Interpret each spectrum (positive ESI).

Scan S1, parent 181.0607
80.0492:147 C5H6N+ (*c1cccnc1)
96.0444:72 C5H6NO+
107.0604:137 C6H7N2+
108.0443:94 C6H6NO+ (*C(=O)c1cccnc1)
111.0309:193
117.0450:22 C7H5N2+
135.0558:999 C7H7N2O+
181.0617:429 C8H9N2O3+ precursor
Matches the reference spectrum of Nicotinuric acid. Formula C8H8N2O3, ion [M+H]+, structure C(NC(=O)c1cccnc1)C(=O)O. Belongs to Carboxylic acids and derivatives. It comes off at 8.1 min.

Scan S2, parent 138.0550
51.0231:16
67.0544:19 C5H7+
78.0339:82 C5H4N+
79.0418:17
93.0572:26
94.0650:249 C6H8N+
96.0444:502 C5H6NO+
124.0397:66 C6H6NO2+
138.0555:999 C7H8NO2+ precursor
Homarine, C7H7NO2, [M+H]+, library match (level 2). SMILES C[n+]1ccccc1C(=O)[O-]. Compound class: Pyridines and derivatives. It comes off at 9.0 min.

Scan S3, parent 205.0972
91.0544:218 C7H7+
115.0541:225 C9H7+
117.0570:125 C8H7N+•
118.0652:776 C8H8N+ (*c1c[nH]c2ccccc12)
130.0654:95 C9H8N+ indolylmethyl (quinolinium)
132.0811:139 C9H10N+ (*Cc1c[nH]c2ccccc12)
143.0731:217 C10H9N+•
144.0812:172 C10H10N+
146.0602:658 C9H8NO+
188.0711:999 C11H10NO2+
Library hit: Tryptophan; C11H12N2O2; [M+H]+; c12ccccc1[nH]cc2CC(N)C(=O)O. Compound class: Organoheterocyclic compounds / Indoles and derivatives. It comes off at 10.4 min.

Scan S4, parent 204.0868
55.0184:184
56.0499:69
70.0650:113
98.0602:922 C5H8NO+
114.0550:79
116.0710:126 C5H10NO2+
136.9497:81
144.0651:999 C6H10NO3+
158.0813:63 C7H12NO3+
162.0763:81 C6H12NO4+
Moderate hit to N2-Acetyl-L-aminoadipate, O=C(C)NC(CCCC(=O)O)C(=O)O; C8H13NO5 as [M+H]+. The formula is firmer than the structure. (Organic acids and derivatives / Carboxylic acids and derivatives). It comes off at 11.5 min.

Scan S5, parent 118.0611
55.0295:124 C2H3N2+
58.0650:118
63.0635:53
72.0556:999
72.0804:127
73.0395:122 C2H5N2O+
76.0394:621 C2H6NO2+
98.9755:64
101.0347:534 C3H5N2O2+
118.0615:810 C3H8N3O2+ precursor
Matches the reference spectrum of Glycocyamine. Formula C3H7N3O2, ion [M+H]+, structure N=C(N)NCC(=O)O. Compound class: Carboxylic acids and derivatives. It comes off at 13.2 min.

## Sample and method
Sample origin: Homo sapiens
Mass spectrometer: Q Exactive
This injection: clinical group: resistant hypertension patients; material: urine; method: pHILIC, Q Exactive, positive mode MS/MS; smoking: NonSmoker; extract: chloroform/methanol/water (1:3:1)
Project: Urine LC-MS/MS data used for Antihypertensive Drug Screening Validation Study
